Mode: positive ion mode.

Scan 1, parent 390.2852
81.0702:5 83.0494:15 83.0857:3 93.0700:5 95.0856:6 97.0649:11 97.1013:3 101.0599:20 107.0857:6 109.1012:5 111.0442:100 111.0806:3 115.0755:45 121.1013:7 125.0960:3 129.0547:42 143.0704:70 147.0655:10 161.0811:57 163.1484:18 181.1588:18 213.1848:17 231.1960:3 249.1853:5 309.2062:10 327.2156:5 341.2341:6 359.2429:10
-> Likely formula C20H36O6 ([M+NH4]+, ion C20H40NO6+). Class: Fatty Acyls. Observed at 643 s.

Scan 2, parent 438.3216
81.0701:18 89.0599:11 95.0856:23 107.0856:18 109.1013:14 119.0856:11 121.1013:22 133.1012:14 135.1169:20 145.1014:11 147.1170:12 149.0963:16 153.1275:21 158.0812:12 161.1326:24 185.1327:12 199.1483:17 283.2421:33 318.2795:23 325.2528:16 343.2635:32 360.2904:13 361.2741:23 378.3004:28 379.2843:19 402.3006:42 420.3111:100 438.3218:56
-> Peaks explained: 420.3111 C25H42NO4+, 402.3006 C25H40NO3+, 378.3004 C23H40NO3+, 361.2741 C23H37O3+, 343.2635 C23H35O2+, 161.1326 C12H17+. Composition C25H44NO5+; not identified further. Observed at 642 s.

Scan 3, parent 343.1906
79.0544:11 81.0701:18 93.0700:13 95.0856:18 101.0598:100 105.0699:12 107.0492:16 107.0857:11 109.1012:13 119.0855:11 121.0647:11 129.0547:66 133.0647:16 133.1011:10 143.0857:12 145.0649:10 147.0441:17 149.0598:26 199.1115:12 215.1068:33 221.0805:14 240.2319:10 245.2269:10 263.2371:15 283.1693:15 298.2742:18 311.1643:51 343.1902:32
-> Assigned ions: 311.1643 C20H23O3+, 129.0547 C6H9O3+, 101.0598 C5H9O2+. Composition C21H27O4+; not identified further. Observed at 633 s.

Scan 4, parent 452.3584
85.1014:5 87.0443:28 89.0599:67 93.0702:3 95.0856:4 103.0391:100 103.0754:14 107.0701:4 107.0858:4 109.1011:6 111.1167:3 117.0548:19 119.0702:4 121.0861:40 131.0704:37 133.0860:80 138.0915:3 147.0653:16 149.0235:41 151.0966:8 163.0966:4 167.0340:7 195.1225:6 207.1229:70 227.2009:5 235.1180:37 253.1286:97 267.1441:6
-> Fragment formulas: 253.1286 C10H21O7+, 133.0860 C6H13O3+, 103.0391 C4H7O3+. Likely formula C23H46O7 ([M+NH4]+, ion C23H50NO7+). Class: Carboxylic acids and derivatives. Observed at 651 s.

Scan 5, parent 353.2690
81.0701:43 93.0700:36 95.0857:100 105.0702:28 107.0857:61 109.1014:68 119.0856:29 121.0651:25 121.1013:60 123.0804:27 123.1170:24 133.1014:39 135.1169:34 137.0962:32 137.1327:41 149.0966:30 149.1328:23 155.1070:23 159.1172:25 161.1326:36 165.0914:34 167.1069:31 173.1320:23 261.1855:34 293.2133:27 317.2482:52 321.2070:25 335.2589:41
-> Assigned ions: 317.2482 C21H33O2+, 121.1013 C9H13+, 109.1014 C8H13+, 107.0857 C8H11+, 95.0857 C7H11+, 81.0701 C6H9+. Likely formula C21H36O4 ([M+H]+, ion C21H37O4+). Observed at 640 s.

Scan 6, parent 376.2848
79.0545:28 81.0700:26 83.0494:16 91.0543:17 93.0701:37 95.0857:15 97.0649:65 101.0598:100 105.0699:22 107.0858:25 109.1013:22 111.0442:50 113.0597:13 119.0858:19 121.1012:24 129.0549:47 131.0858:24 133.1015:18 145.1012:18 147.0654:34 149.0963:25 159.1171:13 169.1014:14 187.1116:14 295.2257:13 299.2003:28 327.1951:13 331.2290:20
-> Fragment formulas: 101.0598 C5H9O2+, 97.0649 C6H9O+. Composition C23H38NO3+; not identified further. Observed at 643 s.

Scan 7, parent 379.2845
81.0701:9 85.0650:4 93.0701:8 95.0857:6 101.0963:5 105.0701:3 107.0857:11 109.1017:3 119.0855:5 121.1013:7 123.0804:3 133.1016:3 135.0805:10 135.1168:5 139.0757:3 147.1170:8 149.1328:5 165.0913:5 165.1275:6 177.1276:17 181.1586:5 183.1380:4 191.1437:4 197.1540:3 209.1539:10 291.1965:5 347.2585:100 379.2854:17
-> Main product ions: 347.2585 C22H35O3+, 209.1539 C13H21O2+, 177.1276 C12H17O+, 135.0805 C9H11O+, 107.0857 C8H11+, 81.0701 C6H9+. Composition C23H39O4+; not identified further. Observed at 648 s.

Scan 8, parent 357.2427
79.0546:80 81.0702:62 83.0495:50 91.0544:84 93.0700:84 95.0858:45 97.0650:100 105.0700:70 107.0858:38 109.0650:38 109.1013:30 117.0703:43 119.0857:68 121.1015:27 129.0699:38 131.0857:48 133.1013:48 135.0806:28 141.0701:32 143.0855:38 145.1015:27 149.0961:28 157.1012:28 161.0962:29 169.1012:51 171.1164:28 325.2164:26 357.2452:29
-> Fragments: 97.0650 C6H9O+, 93.0700 C7H9+, 91.0544 C7H7+, 79.0546 C6H7+. Composition C23H33O3+; not identified further. Observed at 648 s.

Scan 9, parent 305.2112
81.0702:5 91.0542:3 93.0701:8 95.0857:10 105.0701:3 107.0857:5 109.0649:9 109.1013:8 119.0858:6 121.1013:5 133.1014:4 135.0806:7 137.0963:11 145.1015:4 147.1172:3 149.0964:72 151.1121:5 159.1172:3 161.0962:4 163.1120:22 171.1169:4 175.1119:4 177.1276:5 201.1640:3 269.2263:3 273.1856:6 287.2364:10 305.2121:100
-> Main product ions: 163.1120 C11H15O+, 149.0964 C10H13O+, 137.0963 C9H13O+, 95.0857 C7H11+. Composition C19H29O3+; not identified further. Observed at 645 s.

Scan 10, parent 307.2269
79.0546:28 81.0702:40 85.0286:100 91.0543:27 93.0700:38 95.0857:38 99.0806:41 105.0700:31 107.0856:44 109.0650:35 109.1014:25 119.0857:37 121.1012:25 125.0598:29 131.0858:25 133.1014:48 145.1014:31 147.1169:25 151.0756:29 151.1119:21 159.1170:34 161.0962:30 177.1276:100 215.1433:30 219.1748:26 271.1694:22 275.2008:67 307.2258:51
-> Assigned ions: 275.2008 C18H27O2+, 177.1276 C12H17O+, 85.0286 C4H5O2+. Composition C19H31O3+; not identified further. Observed at 641 s.

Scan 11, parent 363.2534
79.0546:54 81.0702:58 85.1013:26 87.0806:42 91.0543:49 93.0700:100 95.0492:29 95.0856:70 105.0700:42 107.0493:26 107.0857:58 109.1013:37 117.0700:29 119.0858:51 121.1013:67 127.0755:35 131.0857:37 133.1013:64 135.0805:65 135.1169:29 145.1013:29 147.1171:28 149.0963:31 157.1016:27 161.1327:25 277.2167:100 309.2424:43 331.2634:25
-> Assigned ions: 277.2167 C18H29O2+, 135.0805 C9H11O+, 133.1013 C10H13+, 121.1013 C9H13+, 95.0856 C7H11+, 93.0700 C7H9+. Likely formula C22H34O4 ([M+H]+, ion C22H35O4+). Observed at 638 s.

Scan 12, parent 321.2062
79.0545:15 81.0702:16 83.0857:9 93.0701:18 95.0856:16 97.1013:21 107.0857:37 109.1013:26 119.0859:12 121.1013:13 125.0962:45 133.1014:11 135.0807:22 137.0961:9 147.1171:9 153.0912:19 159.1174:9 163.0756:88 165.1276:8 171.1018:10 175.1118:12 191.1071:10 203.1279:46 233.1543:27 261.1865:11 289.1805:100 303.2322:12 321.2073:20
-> Fragments: 289.1805 C18H25O3+, 163.0756 C10H11O2+. Likely formula C19H28O4 ([M+H]+, ion C19H29O4+). Observed at 636 s.

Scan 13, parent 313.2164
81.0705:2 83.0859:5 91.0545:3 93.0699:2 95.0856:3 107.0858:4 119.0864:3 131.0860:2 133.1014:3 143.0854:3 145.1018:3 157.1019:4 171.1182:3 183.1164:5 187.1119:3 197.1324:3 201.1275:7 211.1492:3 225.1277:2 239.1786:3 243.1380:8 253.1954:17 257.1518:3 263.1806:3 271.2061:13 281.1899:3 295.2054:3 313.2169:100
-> Fragment formulas: 271.2061 C19H27O+, 253.1954 C19H25+, 243.1380 C16H19O2+. Composition C21H29O2+; not identified further. Observed at 654 s.

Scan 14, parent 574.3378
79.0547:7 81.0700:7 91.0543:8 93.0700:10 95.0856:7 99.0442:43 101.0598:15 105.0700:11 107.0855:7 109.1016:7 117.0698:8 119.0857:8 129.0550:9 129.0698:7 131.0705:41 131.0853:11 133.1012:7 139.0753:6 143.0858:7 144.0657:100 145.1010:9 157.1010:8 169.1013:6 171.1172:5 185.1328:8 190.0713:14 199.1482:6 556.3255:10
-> Fragments: 144.0657 C6H10NO3+, 131.0705 C6H11O3+, 101.0598 C5H9O2+, 99.0442 C5H7O2+. Composition C32H48NO8+; not identified further. Observed at 637 s.

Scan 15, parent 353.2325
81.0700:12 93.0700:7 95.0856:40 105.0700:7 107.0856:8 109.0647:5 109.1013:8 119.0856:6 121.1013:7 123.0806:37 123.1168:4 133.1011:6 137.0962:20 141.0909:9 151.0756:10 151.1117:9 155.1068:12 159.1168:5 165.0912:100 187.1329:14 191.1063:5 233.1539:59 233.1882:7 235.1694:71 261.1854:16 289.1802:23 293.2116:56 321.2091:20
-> Main product ions: 235.1694 C15H23O2+, 165.0912 C10H13O2+. Composition C20H33O5+; not identified further. Observed at 634 s.

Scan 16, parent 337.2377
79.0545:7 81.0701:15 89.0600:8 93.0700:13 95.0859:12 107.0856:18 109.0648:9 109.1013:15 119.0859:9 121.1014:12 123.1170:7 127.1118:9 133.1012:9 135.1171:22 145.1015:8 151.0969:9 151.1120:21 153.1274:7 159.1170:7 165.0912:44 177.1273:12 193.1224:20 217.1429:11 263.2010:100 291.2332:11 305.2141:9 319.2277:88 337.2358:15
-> Assigned ions: 319.2277 C20H31O3+, 263.2010 C17H27O2+, 193.1224 C12H17O2+, 165.0912 C10H13O2+, 151.1120 C10H15O+, 135.1171 C10H15+. Composition C20H33O4+; not identified further. Observed at 638 s.

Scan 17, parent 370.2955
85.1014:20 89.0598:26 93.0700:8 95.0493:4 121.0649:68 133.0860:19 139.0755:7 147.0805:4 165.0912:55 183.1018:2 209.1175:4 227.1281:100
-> Main product ions: 227.1281 C12H19O4+, 121.0649 C8H9O+. Likely formula C21H36O4 ([M+NH4]+, ion C21H40NO4+). Class: Phenol ethers. Observed at 637 s.
Structure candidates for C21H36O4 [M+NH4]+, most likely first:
CCCCCCC(C)(C)c1ccc(OCCOCCOCCO)cc1, p=0.29
not listed, p=0.71

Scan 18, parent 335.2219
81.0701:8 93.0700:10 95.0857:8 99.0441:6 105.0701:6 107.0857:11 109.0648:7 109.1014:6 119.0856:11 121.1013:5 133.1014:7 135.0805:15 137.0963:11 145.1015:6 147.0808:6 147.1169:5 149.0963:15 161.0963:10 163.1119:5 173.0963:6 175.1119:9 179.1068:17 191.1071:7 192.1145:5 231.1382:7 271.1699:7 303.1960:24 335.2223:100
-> Assigned ions: 303.1960 C19H27O3+, 179.1068 C11H15O2+, 149.0963 C10H13O+, 135.0805 C9H11O+. Composition C20H31O4+; not identified further. Observed at 640 s.

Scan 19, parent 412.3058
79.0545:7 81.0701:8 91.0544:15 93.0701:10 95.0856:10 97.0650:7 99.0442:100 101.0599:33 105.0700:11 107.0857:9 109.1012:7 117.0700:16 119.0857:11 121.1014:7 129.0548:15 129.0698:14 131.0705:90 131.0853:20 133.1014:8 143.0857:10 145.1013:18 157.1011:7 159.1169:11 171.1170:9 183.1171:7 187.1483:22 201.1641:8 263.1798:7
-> Peaks explained: 187.1483 C14H19+, 145.1013 C11H13+, 131.0853 C10H11+, 131.0705 C6H11O3+, 101.0599 C5H9O2+, 99.0442 C5H7O2+. Composition C23H42NO5+; not identified further. Observed at 630 s.

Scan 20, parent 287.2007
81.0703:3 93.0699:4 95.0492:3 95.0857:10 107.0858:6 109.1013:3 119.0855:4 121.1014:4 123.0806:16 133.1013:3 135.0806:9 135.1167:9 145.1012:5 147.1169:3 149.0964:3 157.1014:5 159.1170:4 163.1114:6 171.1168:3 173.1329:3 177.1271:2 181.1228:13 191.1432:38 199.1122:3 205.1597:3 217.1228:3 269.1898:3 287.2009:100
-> Peaks explained: 191.1432 C13H19O+, 181.1228 C11H17O2+, 123.0806 C8H11O+, 95.0857 C7H11+. Composition C19H27O2+; not identified further. Observed at 649 s.

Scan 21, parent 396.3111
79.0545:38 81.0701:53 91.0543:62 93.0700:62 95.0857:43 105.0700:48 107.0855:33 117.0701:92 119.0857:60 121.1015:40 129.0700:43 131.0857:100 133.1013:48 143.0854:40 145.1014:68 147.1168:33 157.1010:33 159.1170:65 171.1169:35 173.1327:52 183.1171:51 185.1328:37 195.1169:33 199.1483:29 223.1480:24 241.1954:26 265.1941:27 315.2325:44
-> Assigned ions: 159.1170 C12H15+, 145.1014 C11H13+, 131.0857 C10H11+, 117.0701 C9H9+, 93.0700 C7H9+, 91.0543 C7H7+. Composition C23H42NO4+; not identified further. Observed at 653 s.

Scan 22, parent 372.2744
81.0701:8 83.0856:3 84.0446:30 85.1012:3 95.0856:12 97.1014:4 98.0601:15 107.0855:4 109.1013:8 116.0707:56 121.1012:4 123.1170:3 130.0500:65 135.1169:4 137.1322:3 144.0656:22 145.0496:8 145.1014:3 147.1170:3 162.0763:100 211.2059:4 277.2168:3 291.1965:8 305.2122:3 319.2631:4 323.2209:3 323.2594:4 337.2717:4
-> Peaks explained: 162.0763 C6H12NO4+, 144.0656 C6H10NO3+, 130.0500 C5H8NO3+, 116.0707 C5H10NO2+, 98.0601 C5H8NO+, 84.0446 C4H6NO+. Likely formula C20H37NO5 ([M+H]+, ion C20H38NO5+). Observed at 632 s.

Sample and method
Source given for the study: Ocean Environmental Samples
MS platform: Q Exactive
Method: Q Exactive
Data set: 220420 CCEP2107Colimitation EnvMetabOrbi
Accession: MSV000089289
